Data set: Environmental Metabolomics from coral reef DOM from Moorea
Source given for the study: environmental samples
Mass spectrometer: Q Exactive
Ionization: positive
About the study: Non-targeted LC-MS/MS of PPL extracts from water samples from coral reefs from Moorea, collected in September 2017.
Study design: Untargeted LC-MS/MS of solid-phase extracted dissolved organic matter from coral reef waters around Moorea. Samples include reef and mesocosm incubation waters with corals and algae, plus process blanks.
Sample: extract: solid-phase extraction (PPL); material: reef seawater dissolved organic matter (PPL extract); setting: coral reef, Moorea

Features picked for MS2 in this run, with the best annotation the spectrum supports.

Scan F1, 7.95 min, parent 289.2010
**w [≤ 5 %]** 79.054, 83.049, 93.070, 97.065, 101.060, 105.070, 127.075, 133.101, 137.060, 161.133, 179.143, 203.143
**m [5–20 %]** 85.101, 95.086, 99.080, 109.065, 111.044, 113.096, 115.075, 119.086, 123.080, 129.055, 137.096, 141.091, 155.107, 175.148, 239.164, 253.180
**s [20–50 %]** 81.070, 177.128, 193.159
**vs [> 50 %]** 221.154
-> Likely formula C15H28O5 ([M+H]+, ion C15H29O5+).
Annotated peaks: m/z 253.180 C15H25O3+ (2 H2O lost); m/z 239.164 C14H23O3+ (CH6O2 lost); m/z 221.154 C14H21O2+ (CH8O3 lost); m/z 203.143 C14H19O+ (CH10O4 lost); m/z 193.159 C13H21O+ (C2H8O4 lost); m/z 177.128 C12H17O+ (C3H12O4 lost); m/z 175.148 C13H19+ (C2H10O5 lost); m/z 155.107 C9H15O2+ (C6H14O3 lost); m/z 141.091 C8H13O2+ (C7H16O3 lost); m/z 137.096 C9H13O+ (C6H16O4 lost); m/z 129.055 C6H9O3+ (C9H20O2 lost); m/z 127.075 C7H11O2+ (C8H18O3 lost); m/z 123.080 C8H11O+ (C7H18O4 lost); m/z 119.086 C9H11+ (C6H18O5 lost); m/z 115.075 C6H11O2+ (C9H18O3 lost); m/z 113.096 C7H13O+ (C8H16O4 lost); m/z 111.044 C6H7O2+ (C9H22O3 lost); m/z 109.065 C7H9O+ (C8H20O4 lost); m/z 99.080 C6H11O+ (C9H18O4 lost); m/z 95.086 C7H11+ (C8H18O5 lost); m/z 85.101 C6H13+; m/z 81.070 C6H9+; m/z 79.054 C6H7+

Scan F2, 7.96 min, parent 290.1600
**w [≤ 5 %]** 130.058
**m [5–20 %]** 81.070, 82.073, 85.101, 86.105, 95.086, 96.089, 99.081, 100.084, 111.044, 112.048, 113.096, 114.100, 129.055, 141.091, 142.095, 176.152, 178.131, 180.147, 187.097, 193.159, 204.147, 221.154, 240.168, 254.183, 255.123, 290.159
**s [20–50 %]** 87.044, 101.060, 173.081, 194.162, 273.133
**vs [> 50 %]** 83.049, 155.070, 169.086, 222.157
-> Likely formula C13H20O6 ([M+NH4]+, ion C13H24NO6+).
Annotated peaks: m/z 290.159 C13H24NO6+ precursor; m/z 273.133 C13H21O6+ (NH3 lost); m/z 255.123 C13H19O5+ (H2O + NH3 lost); m/z 187.097 C9H15O4+ (C4H9NO2 lost); m/z 173.081 C8H13O4+ (C5H11NO2 lost); m/z 169.086 C9H13O3+ (C4H11NO3 lost); m/z 155.070 C8H11O3+ (C5H13NO3 lost); m/z 141.091 C8H13O2+ (C5H11NO4 lost); m/z 129.055 C6H9O3+ (C7H15NO3 lost); m/z 113.096 C7H13O+ (C6H11NO5 lost); m/z 111.044 C6H7O2+ (C7H17NO4 lost); m/z 101.060 C5H9O2+ (C8H15NO4 lost); m/z 99.081 C6H11O+ (C7H13NO5 lost); m/z 95.086 C7H11+ (C6H13NO6 lost); m/z 87.044 C4H7O2+; m/z 85.101 C6H13+; m/z 83.049 C5H7O+; m/z 81.070 C6H9+
Possible structures for C13H20O6 [M+NH4]+ (probability): CCC1CC(=O)OC(C)CC(=O)OC(C)CC(=O)O1: 0.07; CC1CCC(=O)OC(C)CC(=O)OC(C)CC(=O)O1 (in silico): 0.06; none of these: 0.87

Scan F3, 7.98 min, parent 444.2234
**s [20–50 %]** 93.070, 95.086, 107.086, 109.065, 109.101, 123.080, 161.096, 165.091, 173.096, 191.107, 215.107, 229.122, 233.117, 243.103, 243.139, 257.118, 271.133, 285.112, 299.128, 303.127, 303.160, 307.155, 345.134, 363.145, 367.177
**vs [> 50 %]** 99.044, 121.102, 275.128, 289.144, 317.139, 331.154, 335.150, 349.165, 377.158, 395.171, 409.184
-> Likely formula C21H30O9 ([M+NH4]+, ion C21H34NO9+).
Annotated peaks: m/z 395.171 C20H27O8+ (CH7NO lost); m/z 363.145 C19H23O7+ (C2H11NO2 lost); m/z 349.165 C19H25O6+ (C2H9NO3 lost); m/z 345.134 C19H21O6+ (C2H13NO3 lost); m/z 335.150 C18H23O6+ (C3H11NO3 lost); m/z 331.154 C19H23O5+ (C2H11NO4 lost); m/z 317.139 C18H21O5+ (C3H13NO4 lost); m/z 307.155 C17H23O5+ (C4H11NO4 lost); m/z 303.160 C18H23O4+ (C3H11NO5 lost); m/z 299.128 C18H19O4+ (C3H15NO5 lost); m/z 243.139 C16H19O2+; m/z 233.117 C14H17O3+; m/z 229.122 C15H17O2+; m/z 215.107 C14H15O2+; m/z 191.107 C12H15O2+; m/z 173.096 C12H13O+; m/z 165.091 C10H13O2+; m/z 161.096 C11H13O+; m/z 123.080 C8H11O+; m/z 121.102 C9H13+; m/z 109.101 C8H13+; m/z 109.065 C7H9O+; m/z 107.086 C8H11+; m/z 99.044 C5H7O2+; m/z 95.086 C7H11+; m/z 93.070 C7H9+

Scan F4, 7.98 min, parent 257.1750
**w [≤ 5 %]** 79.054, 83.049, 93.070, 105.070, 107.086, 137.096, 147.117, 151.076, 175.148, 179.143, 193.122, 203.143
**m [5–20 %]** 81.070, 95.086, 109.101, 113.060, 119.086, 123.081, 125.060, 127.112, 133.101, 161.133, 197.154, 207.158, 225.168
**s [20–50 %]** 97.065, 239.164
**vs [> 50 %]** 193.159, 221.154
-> Ion formula C14H25O4+; adduct and structure open.
Annotated peaks: m/z 239.164 C14H23O3+ (H2O lost); m/z 221.154 C14H21O2+ (2 H2O lost); m/z 197.154 C12H21O2+ (C2H4O2 lost); m/z 193.159 C13H21O+ (CH2O2 + H2O lost); m/z 179.143 C12H19O+ (C2H6O3 lost); m/z 161.133 C12H17+ (C2H8O4 lost); m/z 133.101 C10H13+ (C4H12O4 lost); m/z 127.112 C8H15O+ (C6H10O3 lost); m/z 125.060 C7H9O2+ (C7H16O2 lost); m/z 123.081 C8H11O+ (C6H14O3 lost); m/z 119.086 C9H11+ (C5H14O4 lost); m/z 113.060 C6H9O2+ (C8H16O2 lost); m/z 109.101 C8H13+ (C6H12O4 lost); m/z 105.070 C8H9+ (C6H16O4 lost); m/z 97.065 C6H9O+ (C8H16O3 lost); m/z 95.086 C7H11+ (C7H14O4 lost); m/z 81.070 C6H9+ (C8H16O4 lost)

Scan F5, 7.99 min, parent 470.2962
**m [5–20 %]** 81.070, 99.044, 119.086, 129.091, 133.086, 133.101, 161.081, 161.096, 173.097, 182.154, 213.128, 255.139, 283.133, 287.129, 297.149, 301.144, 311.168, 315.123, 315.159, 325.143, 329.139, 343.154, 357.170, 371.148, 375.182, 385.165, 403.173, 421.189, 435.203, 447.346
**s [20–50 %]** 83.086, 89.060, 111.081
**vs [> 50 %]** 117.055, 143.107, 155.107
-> Likely formula C21H40O10 ([M+NH4]+, ion C21H44NO10+).
Annotated peaks: m/z 255.139 C17H19O2+; m/z 213.128 C15H17O+; m/z 182.154 C11H20NO+; m/z 173.097 C12H13O+; m/z 161.096 C11H13O+; m/z 161.081 C7H13O4+; m/z 155.107 C9H15O2+; m/z 143.107 C8H15O2+; m/z 133.101 C10H13+; m/z 133.086 C6H13O3+; m/z 129.091 C7H13O2+; m/z 119.086 C9H11+; m/z 117.055 C5H9O3+; m/z 111.081 C7H11O+; m/z 99.044 C5H7O2+; m/z 89.060 C4H9O2+; m/z 83.086 C6H11+; m/z 81.070 C6H9+

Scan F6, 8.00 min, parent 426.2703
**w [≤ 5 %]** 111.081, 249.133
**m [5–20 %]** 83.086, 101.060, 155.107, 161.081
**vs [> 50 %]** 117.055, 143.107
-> Likely formula C19H36O9 ([M+NH4]+, ion C19H40NO9+).
Annotated peaks: m/z 161.081 C7H13O4+; m/z 155.107 C9H15O2+; m/z 143.107 C8H15O2+; m/z 117.055 C5H9O3+; m/z 111.081 C7H11O+; m/z 101.060 C5H9O2+; m/z 83.086 C6H11+
Possible structures for C19H36O9 [M+NH4]+ (probability): COC(=O)CCCCCCOCCOCCOCCOCCOCC(=O)OC (in silico): 0.11; none of these: 0.89

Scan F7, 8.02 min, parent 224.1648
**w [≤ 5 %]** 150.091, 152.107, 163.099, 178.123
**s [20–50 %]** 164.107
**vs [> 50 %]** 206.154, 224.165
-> Likely formula C13H21NO2 ([M+H]+, ion C13H22NO2+).
Annotated peaks: m/z 224.165 C13H22NO2+ precursor; m/z 206.154 C13H20NO+ (H2O lost); m/z 178.123 C11H16NO+ (C2H6O lost); m/z 164.107 C10H14NO+ (C3H8O lost); m/z 152.107 C9H14NO+ (C4H8O lost)

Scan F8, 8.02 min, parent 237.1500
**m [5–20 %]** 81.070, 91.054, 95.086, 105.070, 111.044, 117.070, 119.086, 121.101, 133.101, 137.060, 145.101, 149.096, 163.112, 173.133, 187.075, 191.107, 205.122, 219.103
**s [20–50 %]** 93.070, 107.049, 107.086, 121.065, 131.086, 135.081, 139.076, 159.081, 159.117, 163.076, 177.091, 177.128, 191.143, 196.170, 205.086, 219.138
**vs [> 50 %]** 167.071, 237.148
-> Ion formula C14H21O3+; adduct and structure open.
Annotated peaks: m/z 237.148 C14H21O3+ precursor; m/z 219.138 C14H19O2+ (H2O lost); m/z 205.122 C13H17O2+ (CH4O lost); m/z 191.143 C13H19O+ (CH2O2 lost); m/z 191.107 C12H15O2+ (C2H6O lost); m/z 177.128 C12H17O+ (C2H4O2 lost); m/z 177.091 C11H13O2+ (C3H8O lost); m/z 173.133 C13H17+ (CH2O2 + H2O lost); m/z 167.071 C9H11O3+ (C5H10 lost); m/z 163.112 C11H15O+ (C3H6O2 lost); m/z 163.076 C10H11O2+ (C4H10O lost); m/z 159.117 C12H15+ (C2H6O3 lost); m/z 159.081 C11H11O+ (C3H10O2 lost); m/z 149.096 C10H13O+ (C4H8O2 lost); m/z 145.101 C11H13+ (C3H8O3 lost); m/z 139.076 C8H11O2+ (C6H10O lost); m/z 137.060 C8H9O2+ (C6H12O lost); m/z 135.081 C9H11O+ (C5H10O2 lost); m/z 133.101 C10H13+ (C4H8O3 lost); m/z 131.086 C10H11+ (C4H10O3 lost); m/z 121.101 C9H13+ (C5H8O3 lost); m/z 121.065 C8H9O+ (C6H12O2 lost); m/z 119.086 C9H11+ (C5H10O3 lost); m/z 117.070 C9H9+ (C5H12O3 lost); m/z 111.044 C6H7O2+ (C8H14O lost); m/z 107.086 C8H11+ (C6H10O3 lost); m/z 107.049 C7H7O+ (C7H14O2 lost); m/z 105.070 C8H9+ (C6H12O3 lost); m/z 95.086 C7H11+ (C7H10O3 lost); m/z 93.070 C7H9+ (C7H12O3 lost); m/z 91.054 C7H7+ (C7H14O3 lost); m/z 81.070 C6H9+ (C8H12O3 lost)

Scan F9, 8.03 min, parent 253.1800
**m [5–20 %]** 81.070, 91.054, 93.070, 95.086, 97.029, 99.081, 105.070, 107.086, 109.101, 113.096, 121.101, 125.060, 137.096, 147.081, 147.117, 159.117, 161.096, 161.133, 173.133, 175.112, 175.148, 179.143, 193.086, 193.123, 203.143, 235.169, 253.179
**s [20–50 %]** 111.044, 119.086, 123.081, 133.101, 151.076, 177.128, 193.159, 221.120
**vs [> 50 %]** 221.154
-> Ion formula C15H25O3+; adduct and structure open.
Annotated peaks: m/z 253.179 C15H25O3+ precursor; m/z 235.169 C15H23O2+ (H2O lost); m/z 221.154 C14H21O2+ (CH4O lost); m/z 203.143 C14H19O+ (CH6O2 lost); m/z 193.159 C13H21O+ (C2H4O2 lost); m/z 193.123 C12H17O2+ (C3H8O lost); m/z 179.143 C12H19O+ (C3H6O2 lost); m/z 177.128 C12H17O+ (C3H8O2 lost); m/z 175.148 C13H19+ (C2H6O3 lost); m/z 175.112 C12H15O+ (C3H10O2 lost); m/z 173.133 C13H17+ (C2H8O3 lost); m/z 161.133 C12H17+ (C3H8O3 lost); m/z 159.117 C12H15+ (C3H10O3 lost); m/z 151.076 C9H11O2+ (C6H14O lost); m/z 147.117 C11H15+ (C4H10O3 lost); m/z 137.096 C9H13O+ (C6H12O2 lost); m/z 133.101 C10H13+ (C5H12O3 lost); m/z 125.060 C7H9O2+ (C8H16O lost); m/z 123.081 C8H11O+ (C7H14O2 lost); m/z 121.101 C9H13+ (C6H12O3 lost); m/z 119.086 C9H11+ (C6H14O3 lost); m/z 113.096 C7H13O+ (C8H12O2 lost); m/z 111.044 C6H7O2+ (C9H18O lost); m/z 109.101 C8H13+ (C7H12O3 lost); m/z 107.086 C8H11+ (C7H14O3 lost); m/z 105.070 C8H9+ (C7H16O3 lost); m/z 99.081 C6H11O+ (C9H14O2 lost); m/z 97.029 C5H5O2+ (C10H20O lost); m/z 95.086 C7H11+ (C8H14O3 lost); m/z 93.070 C7H9+ (C8H16O3 lost); m/z 91.054 C7H7+ (C8H18O3 lost); m/z 81.070 C6H9+ (C9H16O3 lost)

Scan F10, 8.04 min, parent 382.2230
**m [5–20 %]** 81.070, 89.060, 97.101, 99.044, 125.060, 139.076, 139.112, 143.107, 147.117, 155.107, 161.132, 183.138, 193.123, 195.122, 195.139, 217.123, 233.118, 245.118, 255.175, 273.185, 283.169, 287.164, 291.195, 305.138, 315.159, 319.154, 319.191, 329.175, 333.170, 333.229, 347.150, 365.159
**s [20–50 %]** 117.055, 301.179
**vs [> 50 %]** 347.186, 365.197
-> Likely formula C20H28O6 ([M+NH4]+, ion C20H32NO6+).
Annotated peaks: m/z 365.197 C20H29O6+ (NH3 lost); m/z 347.186 C20H27O5+ (H2O + NH3 lost); m/z 333.170 C19H25O5+ (CH7NO lost); m/z 329.175 C20H25O4+ (2 H2O + NH3 lost); m/z 319.191 C19H27O4+ (CH5NO2 lost); m/z 319.154 C18H23O5+ (C2H9NO lost); m/z 315.159 C19H23O4+ (CH9NO2 lost); m/z 305.138 C17H21O5+ (C3H11NO lost); m/z 301.179 C19H25O3+ (CH7NO3 lost); m/z 291.195 C18H27O3+ (C2H5NO3 lost); m/z 287.164 C18H23O3+ (C2H9NO3 lost); m/z 283.169 C19H23O2+ (CH9NO4 lost); m/z 273.185 C18H25O2+ (C2H7NO4 lost); m/z 255.175 C18H23O+ (C2H9NO5 lost); m/z 233.118 C14H17O3+ (C6H15NO3 lost); m/z 217.123 C14H17O2+ (C6H15NO4 lost); m/z 195.139 C12H19O2+ (C8H13NO4 lost); m/z 193.123 C12H17O2+ (C8H15NO4 lost); m/z 183.138 C11H19O2+ (C9H13NO4 lost); m/z 161.132 C12H17+; m/z 155.107 C9H15O2+; m/z 147.117 C11H15+; m/z 143.107 C8H15O2+; m/z 139.112 C9H15O+; m/z 139.076 C8H11O2+; m/z 125.060 C7H9O2+; m/z 117.055 C5H9O3+; m/z 99.044 C5H7O2+; m/z 97.101 C7H13+; m/z 89.060 C4H9O2+; m/z 81.070 C6H9+

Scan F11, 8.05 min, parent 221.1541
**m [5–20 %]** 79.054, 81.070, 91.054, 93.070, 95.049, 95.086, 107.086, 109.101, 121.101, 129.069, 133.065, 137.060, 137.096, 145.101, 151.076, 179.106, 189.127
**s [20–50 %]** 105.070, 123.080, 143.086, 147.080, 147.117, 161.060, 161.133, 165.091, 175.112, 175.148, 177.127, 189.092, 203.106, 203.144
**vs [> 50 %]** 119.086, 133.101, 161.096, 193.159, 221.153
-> Ion formula C14H21O2+; adduct and structure open. Co-elutes with F9, which gives this ion as a fragment: possibly formed in the source.
Annotated peaks: m/z 221.153 C14H21O2+ precursor; m/z 203.144 C14H19O+ (H2O lost); m/z 193.159 C13H21O+ (CO lost); m/z 189.127 C13H17O+ (CH4O lost); m/z 179.106 C11H15O2+ (C3H6 lost); m/z 177.127 C12H17O+ (C2H4O lost); m/z 175.148 C13H19+ (CH2O2 lost); m/z 175.112 C12H15O+ (C2H6O lost); m/z 165.091 C10H13O2+ (C4H8 lost); m/z 161.133 C12H17+ (C2H4O2 lost); m/z 161.096 C11H13O+ (C3H8O lost); m/z 151.076 C9H11O2+ (C5H10 lost); m/z 147.117 C11H15+ (C3H6O2 lost); m/z 147.080 C10H11O+ (C4H10O lost); m/z 145.101 C11H13+ (C3H8O2 lost); m/z 143.086 C11H11+ (C3H10O2 lost); m/z 137.096 C9H13O+ (C5H8O lost); m/z 137.060 C8H9O2+ (C6H12 lost); m/z 133.101 C10H13+ (C4H8O2 lost); m/z 133.065 C9H9O+ (C5H12O lost); m/z 123.080 C8H11O+ (C6H10O lost); m/z 121.101 C9H13+ (C5H8O2 lost); m/z 119.086 C9H11+ (C5H10O2 lost); m/z 109.101 C8H13+ (C6H8O2 lost); m/z 107.086 C8H11+ (C6H10O2 lost); m/z 105.070 C8H9+ (C6H12O2 lost); m/z 95.086 C7H11+ (C7H10O2 lost); m/z 95.049 C6H7O+ (C8H14O lost); m/z 93.070 C7H9+ (C7H12O2 lost); m/z 91.054 C7H7+ (C7H14O2 lost); m/z 81.070 C6H9+ (C8H12O2 lost); m/z 79.054 C6H7+ (C8H14O2 lost)

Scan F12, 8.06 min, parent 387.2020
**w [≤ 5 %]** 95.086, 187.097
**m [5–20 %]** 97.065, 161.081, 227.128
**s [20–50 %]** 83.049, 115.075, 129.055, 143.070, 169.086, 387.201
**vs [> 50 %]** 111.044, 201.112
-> Best ion formula, uncertain: C19H31O8+.
Annotated peaks: m/z 387.201 C19H31O8+ precursor; m/z 227.128 C12H19O4+ (C7H12O4 lost); m/z 201.112 C10H17O4+ (C9H14O4 lost); m/z 169.086 C9H13O3+; m/z 161.081 C7H13O4+; m/z 143.070 C7H11O3+; m/z 129.055 C6H9O3+; m/z 115.075 C6H11O2+; m/z 111.044 C6H7O2+; m/z 97.065 C6H9O+; m/z 83.049 C5H7O+

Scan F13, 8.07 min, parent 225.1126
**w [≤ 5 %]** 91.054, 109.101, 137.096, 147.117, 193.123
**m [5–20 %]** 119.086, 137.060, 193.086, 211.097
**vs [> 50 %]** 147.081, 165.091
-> Likely formula C12H16O4 ([M+H]+, ion C12H17O4+).
Annotated peaks: m/z 211.097 C11H15O4+ (CH2 lost); m/z 193.086 C11H13O3+ (CH4O lost); m/z 165.091 C10H13O2+ (C2H4O2 lost); m/z 147.081 C10H11O+ (C2H6O3 lost); m/z 137.060 C8H9O2+ (C4H8O2 lost); m/z 119.086 C9H11+ (C3H6O4 lost); m/z 109.101 C8H13+ (C4H4O4 lost); m/z 91.054 C7H7+ (C5H10O4 lost)

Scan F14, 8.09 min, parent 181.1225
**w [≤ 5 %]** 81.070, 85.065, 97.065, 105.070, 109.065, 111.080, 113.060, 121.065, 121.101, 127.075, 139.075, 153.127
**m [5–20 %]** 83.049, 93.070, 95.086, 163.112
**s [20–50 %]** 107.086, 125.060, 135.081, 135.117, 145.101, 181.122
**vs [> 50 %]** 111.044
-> Ion formula C11H17O2+; adduct and structure open.
Annotated peaks: m/z 181.122 C11H17O2+ precursor; m/z 163.112 C11H15O+ (H2O lost); m/z 153.127 C10H17O+ (CO lost); m/z 145.101 C11H13+ (2 H2O lost); m/z 135.117 C10H15+ (CH2O2 lost); m/z 135.081 C9H11O+ (C2H6O lost); m/z 125.060 C7H9O2+ (C4H8 lost); m/z 121.065 C8H9O+ (C3H8O lost); m/z 111.080 C7H11O+ (C4H6O lost); m/z 111.044 C6H7O2+ (C5H10 lost); m/z 109.065 C7H9O+ (C4H8O lost); m/z 107.086 C8H11+ (C3H6O2 lost); m/z 95.086 C7H11+ (C4H6O2 lost); m/z 93.070 C7H9+ (C4H8O2 lost); m/z 83.049 C5H7O+ (C6H10O lost); m/z 81.070 C6H9+ (C5H8O2 lost)

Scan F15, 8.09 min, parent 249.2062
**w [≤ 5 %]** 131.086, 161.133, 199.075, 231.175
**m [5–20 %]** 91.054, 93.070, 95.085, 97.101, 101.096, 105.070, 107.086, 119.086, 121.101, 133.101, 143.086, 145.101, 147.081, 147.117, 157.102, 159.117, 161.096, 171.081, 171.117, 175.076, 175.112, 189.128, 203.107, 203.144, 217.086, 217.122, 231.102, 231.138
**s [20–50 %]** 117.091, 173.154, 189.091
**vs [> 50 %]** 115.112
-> Likely formula C13H28O4 ([M+H]+, ion C13H29O4+).
Annotated peaks: m/z 173.154 C10H21O2+ (C3H8O2 lost); m/z 161.133 C12H17+ (CH12O4 lost); m/z 147.117 C11H15+ (C2H14O4 lost); m/z 133.101 C10H13+ (C3H16O4 lost); m/z 121.101 C9H13+ (C4H16O4 lost); m/z 119.086 C9H11+ (C4H18O4 lost); m/z 117.091 C6H13O2+ (C7H16O2 lost); m/z 115.112 C7H15O+ (C6H14O3 lost); m/z 107.086 C8H11+ (C5H18O4 lost); m/z 105.070 C8H9+ (C5H20O4 lost); m/z 101.096 C6H13O+ (C7H16O3 lost); m/z 97.101 C7H13+ (C6H16O4 lost); m/z 95.085 C7H11+ (C6H18O4 lost); m/z 93.070 C7H9+ (C6H20O4 lost); m/z 91.054 C7H7+ (C6H22O4 lost)

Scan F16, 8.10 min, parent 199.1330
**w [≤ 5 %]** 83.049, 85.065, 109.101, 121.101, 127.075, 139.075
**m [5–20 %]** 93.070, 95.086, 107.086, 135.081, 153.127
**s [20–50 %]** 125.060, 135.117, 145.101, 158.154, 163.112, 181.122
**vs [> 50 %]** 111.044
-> Ion formula C11H19O3+; adduct and structure open.
Annotated peaks: m/z 181.122 C11H17O2+ (H2O lost); m/z 163.112 C11H15O+ (2 H2O lost); m/z 153.127 C10H17O+ (CH2O2 lost); m/z 145.101 C11H13+ (3 H2O lost); m/z 139.075 C8H11O2+ (C3H8O lost); m/z 135.117 C10H15+ (CH2O2 + H2O lost); m/z 135.081 C9H11O+ (C2H8O2 lost); m/z 125.060 C7H9O2+ (C4H10O lost); m/z 111.044 C6H7O2+ (C5H12O lost); m/z 107.086 C8H11+ (C3H8O3 lost); m/z 95.086 C7H11+ (C4H8O3 lost); m/z 93.070 C7H9+ (C4H10O3 lost); m/z 83.049 C5H7O+ (C6H12O2 lost)

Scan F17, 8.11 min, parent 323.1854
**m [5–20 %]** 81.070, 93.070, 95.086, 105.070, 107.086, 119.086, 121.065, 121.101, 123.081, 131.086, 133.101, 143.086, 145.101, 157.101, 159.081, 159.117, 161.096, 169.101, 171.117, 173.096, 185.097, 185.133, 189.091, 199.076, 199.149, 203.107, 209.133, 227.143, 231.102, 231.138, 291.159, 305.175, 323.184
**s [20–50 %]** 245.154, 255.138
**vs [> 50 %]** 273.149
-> Likely formula C18H26O5 ([M+H]+, ion C18H27O5+).
Annotated peaks: m/z 323.184 C18H27O5+ precursor; m/z 305.175 C18H25O4+ (H2O lost); m/z 291.159 C17H23O4+ (CH4O lost); m/z 273.149 C17H21O3+ (CH6O2 lost); m/z 255.138 C17H19O2+ (CH8O3 lost); m/z 245.154 C16H21O2+ (C2H6O3 lost); m/z 231.138 C15H19O2+ (C3H8O3 lost); m/z 227.143 C16H19O+ (C2H8O4 lost); m/z 209.133 C16H17+ (C2H10O5 lost); m/z 203.107 C13H15O2+ (C5H12O3 lost); m/z 199.149 C15H19+ (C3H8O5 lost); m/z 189.091 C12H13O2+ (C6H14O3 lost); m/z 185.133 C14H17+ (C4H10O5 lost); m/z 173.096 C12H13O+ (C6H14O4 lost); m/z 171.117 C13H15+ (C5H12O5 lost); m/z 169.101 C13H13+ (C5H14O5 lost); m/z 161.096 C11H13O+ (C7H14O4 lost); m/z 159.117 C12H15+ (C6H12O5 lost); m/z 159.081 C11H11O+ (C7H16O4 lost); m/z 157.101 C12H13+ (C6H14O5 lost); m/z 145.101 C11H13+ (C7H14O5 lost); m/z 143.086 C11H11+ (C7H16O5 lost); m/z 133.101 C10H13+ (C8H14O5 lost); m/z 131.086 C10H11+ (C8H16O5 lost); m/z 123.081 C8H11O+; m/z 121.101 C9H13+; m/z 121.065 C8H9O+; m/z 119.086 C9H11+; m/z 107.086 C8H11+; m/z 105.070 C8H9+; m/z 95.086 C7H11+; m/z 93.070 C7H9+; m/z 81.070 C6H9+

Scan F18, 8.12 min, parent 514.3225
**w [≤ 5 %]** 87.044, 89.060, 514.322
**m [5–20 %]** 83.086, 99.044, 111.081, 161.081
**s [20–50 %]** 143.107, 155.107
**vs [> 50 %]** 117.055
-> Likely formula C23H44O11 ([M+NH4]+, ion C23H48NO11+).
Annotated peaks: m/z 514.322 C23H48NO11+ precursor; m/z 161.081 C7H13O4+; m/z 155.107 C9H15O2+; m/z 143.107 C8H15O2+; m/z 117.055 C5H9O3+; m/z 111.081 C7H11O+; m/z 99.044 C5H7O2+; m/z 83.086 C6H11+
